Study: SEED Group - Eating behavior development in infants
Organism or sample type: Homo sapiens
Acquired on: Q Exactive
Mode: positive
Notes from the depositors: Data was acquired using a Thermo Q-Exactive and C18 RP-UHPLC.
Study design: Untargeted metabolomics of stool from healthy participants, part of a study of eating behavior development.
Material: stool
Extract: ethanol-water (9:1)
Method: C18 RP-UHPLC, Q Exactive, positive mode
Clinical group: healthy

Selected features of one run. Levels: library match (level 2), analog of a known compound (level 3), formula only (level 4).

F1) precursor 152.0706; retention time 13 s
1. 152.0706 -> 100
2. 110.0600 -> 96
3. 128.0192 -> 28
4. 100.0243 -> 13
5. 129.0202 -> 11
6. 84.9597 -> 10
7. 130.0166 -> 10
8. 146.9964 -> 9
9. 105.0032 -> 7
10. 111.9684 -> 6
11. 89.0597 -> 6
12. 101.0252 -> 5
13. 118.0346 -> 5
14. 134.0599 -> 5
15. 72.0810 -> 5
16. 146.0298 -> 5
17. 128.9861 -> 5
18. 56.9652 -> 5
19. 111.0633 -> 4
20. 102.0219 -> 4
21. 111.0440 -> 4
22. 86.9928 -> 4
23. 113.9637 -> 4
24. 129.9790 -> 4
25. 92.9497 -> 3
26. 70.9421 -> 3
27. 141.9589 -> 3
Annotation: C8H10NO2+; most likely C8H9NO2 as [M+H]+. No structure assigned. Estimated probability 0.94.
Assigned peaks: 152.0706 precursor; 134.0599 C8H8NO+ loss of H2O; 111.0440 C6H7O2+ loss of C2H3N; 110.0600 C6H8NO+ loss of C2H2O
Candidates for C8H9NO2 [M+H]+, with the chance of each: Acetaminophen, CC(=O)Nc1ccc(O)cc1 (0.43); N-(6-oxocyclohexa-1,4-dien-1-yl)acetamide, CC(=O)NC1=CCC=CC1=O (0.04); other (0.53)

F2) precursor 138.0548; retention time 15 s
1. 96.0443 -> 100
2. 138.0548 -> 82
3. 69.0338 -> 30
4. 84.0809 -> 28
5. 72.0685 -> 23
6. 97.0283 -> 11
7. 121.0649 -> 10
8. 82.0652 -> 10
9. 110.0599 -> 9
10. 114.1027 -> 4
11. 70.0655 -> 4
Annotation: The ion is C7H8NO2+. May be an in-source fragment. Estimated probability 1.00.
Assigned peaks: 138.0548 precursor; 110.0599 C6H8NO+ loss of CO; 97.0283 C5H5O2+ loss of C2H3N; 96.0443 C5H6NO+ loss of C2H2O; 82.0652 C5H8N+ loss of C2O2; 69.0338 C4H5O+ loss of C3H3NO

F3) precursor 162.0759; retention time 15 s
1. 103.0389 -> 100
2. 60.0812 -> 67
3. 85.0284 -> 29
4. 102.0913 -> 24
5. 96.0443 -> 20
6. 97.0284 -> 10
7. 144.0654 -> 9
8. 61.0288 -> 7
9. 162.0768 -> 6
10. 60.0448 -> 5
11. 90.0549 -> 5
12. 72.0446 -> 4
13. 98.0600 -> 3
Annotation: The ion is C6H12NO4+. Estimated probability 1.00.
Assigned peaks: 162.0768 precursor; 144.0654 C6H10NO3+ loss of H2O; 103.0389 C4H7O3+ loss of C2H5NO; 97.0284 C5H5O2+ loss of CH7NO2; 96.0443 C5H6NO+ loss of CH6O3; 90.0549 C3H8NO2+ loss of C3H4O2; 85.0284 C4H5O2+ loss of C2H7NO2; 72.0446 C3H6NO+ loss of C3H6O3; 61.0288 C2H5O2+ loss of C4H7NO2; 60.0812 C3H10N+ loss of C3H2O4; 60.0448 C2H6NO+ loss of C4H6O3

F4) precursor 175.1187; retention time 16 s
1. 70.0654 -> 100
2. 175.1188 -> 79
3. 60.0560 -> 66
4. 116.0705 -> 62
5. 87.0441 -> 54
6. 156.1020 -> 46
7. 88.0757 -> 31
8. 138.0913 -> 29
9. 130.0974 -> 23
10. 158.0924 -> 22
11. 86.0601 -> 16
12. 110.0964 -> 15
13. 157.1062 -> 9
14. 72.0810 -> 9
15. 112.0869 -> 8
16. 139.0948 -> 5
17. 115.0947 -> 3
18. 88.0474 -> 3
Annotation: [M+H]+ of C6H14N4O2. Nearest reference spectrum Arginine, C(N)(CCCNC(=N)N)C(=O)O; the fit is partial, so an isomer is as likely.
Assigned peaks: 175.1188 precursor; 158.0924 C6H12N3O2+ loss of NH3; 130.0974 C5H12N3O+ loss of CH3NO; 116.0705 C5H10NO2+ loss of CH5N3; 112.0869 C5H10N3+ loss of CH5NO2; 72.0810 C4H10N+ loss of C2H5N3O2; 70.0654 C4H8N+ loss of C2H7N3O2

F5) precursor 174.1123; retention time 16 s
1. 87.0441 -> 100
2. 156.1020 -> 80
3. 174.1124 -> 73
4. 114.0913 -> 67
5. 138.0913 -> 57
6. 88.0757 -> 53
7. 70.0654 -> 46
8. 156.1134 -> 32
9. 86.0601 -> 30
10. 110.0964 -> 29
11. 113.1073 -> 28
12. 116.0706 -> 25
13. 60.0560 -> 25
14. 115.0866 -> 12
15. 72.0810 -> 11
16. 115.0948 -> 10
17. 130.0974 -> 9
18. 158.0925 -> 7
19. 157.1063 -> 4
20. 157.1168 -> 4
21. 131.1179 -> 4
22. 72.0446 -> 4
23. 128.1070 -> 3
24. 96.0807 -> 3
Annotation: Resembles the [M+H]+ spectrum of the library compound (CC(CO)NCCCC(=O)O, m/z 162.1125); the precursor differs by +C. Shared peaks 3, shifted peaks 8. Ion C8H16NO3+, neutral C8H15NO3. Treat the relationship as a lead only.
Assigned peaks: 174.1124 precursor; 156.1020 C8H14NO2+ loss of H2O; 138.0913 C8H12NO+ loss of 2 H2O; 116.0706 C5H10NO2+ loss of C3H6O; 114.0913 C6H12NO+ loss of C2H4O2; 110.0964 C7H12N+ loss of CH2O2 + H2O; 88.0757 C4H10NO+ loss of C4H6O2; 87.0441 C4H7O2+ loss of C4H9NO; 86.0601 C4H8NO+ loss of C4H8O2; 70.0654 C4H8N+ loss of C4H8O3

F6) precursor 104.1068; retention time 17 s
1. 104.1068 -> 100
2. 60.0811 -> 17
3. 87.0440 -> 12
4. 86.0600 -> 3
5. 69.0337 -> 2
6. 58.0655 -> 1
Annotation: C5H14NO, seen as [M]+; assigned to Choline, C[N+](C)(C)CCO. Estimated probability 0.95.
Assigned peaks: 104.1068 precursor; 60.0811 C3H10N+ protonated trimethylamine; 58.0655 C3H8N+ dimethyliminium
Candidates for C5H14NO [M]+, with the chance of each: Choline, C[N+](C)(C)CCO (0.95); other (0.05)

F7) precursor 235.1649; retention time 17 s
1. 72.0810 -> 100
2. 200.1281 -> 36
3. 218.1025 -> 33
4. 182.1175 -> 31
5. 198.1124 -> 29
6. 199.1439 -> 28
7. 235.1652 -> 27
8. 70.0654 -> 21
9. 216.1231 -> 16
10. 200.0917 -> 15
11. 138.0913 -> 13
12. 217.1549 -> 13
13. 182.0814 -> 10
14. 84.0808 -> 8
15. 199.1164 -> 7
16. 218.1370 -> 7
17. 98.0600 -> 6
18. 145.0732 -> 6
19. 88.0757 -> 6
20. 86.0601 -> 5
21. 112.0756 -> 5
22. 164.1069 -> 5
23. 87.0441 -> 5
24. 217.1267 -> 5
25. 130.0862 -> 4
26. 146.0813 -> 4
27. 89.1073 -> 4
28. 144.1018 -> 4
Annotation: C10H23N2O4+; most likely C10H22N2O4 as [M+H]+. No structure assigned. Estimated probability 0.94.
Assigned peaks: 235.1652 precursor; 217.1549 C10H21N2O3+ loss of H2O; 200.1281 C10H18NO3+ loss of H2O + NH3; 199.1439 C10H19N2O2+ loss of 2 H2O; 182.1175 C10H16NO2+ loss of 2 H2O + NH3; 164.1069 C10H14NO+ loss of H9NO3; 146.0813 C6H12NO3+ loss of C4H11NO; 138.0913 C8H12NO+ loss of C2H11NO3; 130.0862 C6H12NO2+ loss of C4H11NO2; 112.0756 C6H10NO+ loss of C4H13NO3; 98.0600 C5H8NO+ loss of C5H15NO3; 89.1073 C4H13N2+ loss of C6H10O4; 88.0757 C4H10NO+ loss of C6H13NO3; 87.0441 C4H7O2+ loss of C6H16N2O2; 86.0601 C4H8NO+ loss of C6H15NO3; 84.0808 C5H10N+ loss of C5H13NO4; 72.0810 C4H10N+ loss of C6H13NO4; 70.0654 C4H8N+ loss of C6H15NO4

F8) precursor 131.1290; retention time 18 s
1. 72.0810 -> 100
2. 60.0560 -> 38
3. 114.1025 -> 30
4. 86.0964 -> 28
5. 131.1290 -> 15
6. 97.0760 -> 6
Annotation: Agmatine, C5H14N4, [M+H]+, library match (level 2). SMILES C(N)CCCNC(=N)N.
Assigned peaks: 131.1290 precursor; 114.1025 C5H12N3+ loss of NH3; 72.0810 C4H10N+ (*CCCCN)

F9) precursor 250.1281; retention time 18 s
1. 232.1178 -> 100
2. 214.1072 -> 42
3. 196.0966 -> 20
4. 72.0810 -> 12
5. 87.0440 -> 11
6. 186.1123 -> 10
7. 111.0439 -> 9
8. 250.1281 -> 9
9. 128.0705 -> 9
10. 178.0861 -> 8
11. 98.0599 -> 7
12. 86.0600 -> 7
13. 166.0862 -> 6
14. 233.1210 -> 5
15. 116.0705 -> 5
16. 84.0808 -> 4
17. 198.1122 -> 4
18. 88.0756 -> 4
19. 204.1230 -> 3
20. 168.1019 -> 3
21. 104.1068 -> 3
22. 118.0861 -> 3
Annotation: C10H20NO6+; most likely C10H19NO6 as [M+H]+. No structure assigned. Estimated probability 0.93.
Assigned peaks: 250.1281 precursor; 232.1178 C10H18NO5+ loss of H2O; 214.1072 C10H16NO4+ loss of 2 H2O; 196.0966 C10H14NO3+ loss of 3 H2O; 186.1123 C9H16NO3+ loss of CH2O2 + H2O; 178.0861 C10H12NO2+ loss of H8O4; 166.0862 C9H12NO2+ loss of CH8O4; 128.0705 C6H10NO2+ loss of C4H10O4; 116.0705 C5H10NO2+ loss of C5H10O4; 111.0439 C6H7O2+ loss of C4H13NO4; 98.0599 C5H8NO+ loss of C5H12O5; 87.0440 C4H7O2+ loss of C6H13NO4; 86.0600 C4H8NO+ loss of C6H12O5; 84.0808 C5H10N+ loss of C5H10O6; 72.0810 C4H10N+ loss of C6H10O6

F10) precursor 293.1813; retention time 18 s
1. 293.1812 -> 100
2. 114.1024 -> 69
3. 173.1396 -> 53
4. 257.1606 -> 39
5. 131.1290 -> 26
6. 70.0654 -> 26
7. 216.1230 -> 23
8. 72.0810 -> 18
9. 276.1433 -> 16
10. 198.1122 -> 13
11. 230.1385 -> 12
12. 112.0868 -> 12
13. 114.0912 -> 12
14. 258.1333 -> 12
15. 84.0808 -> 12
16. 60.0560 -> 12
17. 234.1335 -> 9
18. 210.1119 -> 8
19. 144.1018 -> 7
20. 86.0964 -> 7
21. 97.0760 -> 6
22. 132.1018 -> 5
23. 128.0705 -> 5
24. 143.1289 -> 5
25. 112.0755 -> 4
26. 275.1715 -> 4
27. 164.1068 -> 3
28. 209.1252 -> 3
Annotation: C11H25N4O5+; most likely C11H24N4O5 as [M+H]+. No structure assigned. Likely class: Organooxygen compounds. Estimated probability 0.95.
Assigned peaks: 293.1812 precursor; 275.1715 C11H23N4O4+ loss of H2O; 257.1606 C11H21N4O3+ loss of 2 H2O; 234.1335 C10H20NO5+ loss of CH5N3; 216.1230 C10H18NO4+ loss of CH7N3O; 209.1252 C6H17N4O4+ loss of C5H8O; 198.1122 C10H16NO3+ loss of CH9N3O2; 173.1396 C7H17N4O+ loss of C4H8O4; 164.1068 C10H14NO+ loss of CH11N3O4; 144.1018 C7H14NO2+ loss of C4H11N3O3; 143.1289 C6H15N4+ loss of C5H10O5; 132.1018 C6H14NO2+ loss of C5H11N3O3; 131.1290 C5H15N4+ loss of C6H10O5; 128.0705 C6H10NO2+ loss of C5H15N3O3; 114.1024 C5H12N3+ loss of C6H13NO5; 114.0912 C6H12NO+ loss of C5H13N3O4; 112.0868 C5H10N3+ loss of C6H15NO5; 112.0755 C6H10NO+ loss of C5H15N3O4; 97.0760 C5H9N2+ loss of C6H16N2O5; 86.0964 C5H12N+; 84.0808 C5H10N+; 72.0810 C4H10N+; 70.0654 C4H8N+
Candidates for C11H24N4O5 [M+H]+, with the chance of each: NC(N)=NCCCCNCC(=O)C(O)C(O)C(O)CO (in silico) (0.10); NC(N)=NCCCCNC(C=O)C(O)C(O)C(O)CO (in silico) (0.05); NC(N)=NCCCCNCC1(O)OCC(O)C(O)C1O (in silico) (0.03); other (0.82)

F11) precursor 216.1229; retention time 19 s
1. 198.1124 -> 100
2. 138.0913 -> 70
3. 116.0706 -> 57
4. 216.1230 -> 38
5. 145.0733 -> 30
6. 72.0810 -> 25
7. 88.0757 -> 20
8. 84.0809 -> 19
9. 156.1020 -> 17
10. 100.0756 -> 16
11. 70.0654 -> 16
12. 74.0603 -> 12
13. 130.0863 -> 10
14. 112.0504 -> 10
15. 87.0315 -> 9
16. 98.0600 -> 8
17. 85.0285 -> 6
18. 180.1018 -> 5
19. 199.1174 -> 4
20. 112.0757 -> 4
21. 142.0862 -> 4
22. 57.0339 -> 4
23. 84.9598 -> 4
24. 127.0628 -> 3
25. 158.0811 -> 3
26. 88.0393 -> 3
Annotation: The ion is C10H18NO4+. Estimated probability 0.99.
Assigned peaks: 216.1230 precursor; 198.1124 C10H16NO3+ loss of H2O; 180.1018 C10H14NO2+ loss of 2 H2O; 156.1020 C8H14NO2+ loss of C2H4O2; 142.0862 C7H12NO2+ loss of C3H6O2; 138.0913 C8H12NO+ loss of C2H6O3; 130.0863 C6H12NO2+ loss of C4H6O2; 116.0706 C5H10NO2+ loss of C5H8O2; 112.0757 C6H10NO+ loss of C4H8O3; 100.0756 C5H10NO+ loss of C5H8O3; 98.0600 C5H8NO+ loss of C5H10O3; 88.0757 C4H10NO+ loss of C6H8O3; 85.0285 C4H5O2+ loss of C6H13NO2; 84.0809 C5H10N+ loss of C5H8O4; 74.0603 C3H8NO+ loss of C7H10O3; 72.0810 C4H10N+ loss of C6H8O4; 70.0654 C4H8N+ loss of C6H10O4; 57.0339 C3H5O+ loss of C7H13NO3

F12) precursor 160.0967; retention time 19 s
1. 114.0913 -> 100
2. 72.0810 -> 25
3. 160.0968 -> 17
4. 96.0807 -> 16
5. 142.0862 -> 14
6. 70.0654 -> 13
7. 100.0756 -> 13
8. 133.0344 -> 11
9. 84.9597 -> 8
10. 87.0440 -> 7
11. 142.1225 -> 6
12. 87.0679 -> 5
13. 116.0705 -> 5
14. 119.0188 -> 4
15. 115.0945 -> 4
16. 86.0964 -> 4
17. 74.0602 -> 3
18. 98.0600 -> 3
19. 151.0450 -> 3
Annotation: The ion is C7H14NO3+. Estimated probability 1.00.
Assigned peaks: 160.0968 precursor; 142.0862 C7H12NO2+ loss of H2O; 116.0705 C5H10NO2+ loss of C2H4O; 114.0913 C6H12NO+ loss of CH2O2; 100.0756 C5H10NO+ loss of C2H4O2; 96.0807 C6H10N+ loss of CH2O2 + H2O; 87.0440 C4H7O2+ loss of C3H7NO; 86.0964 C5H12N+ loss of C2H2O3; 72.0810 C4H10N+ loss of C3H4O3; 70.0654 C4H8N+ loss of C3H6O3
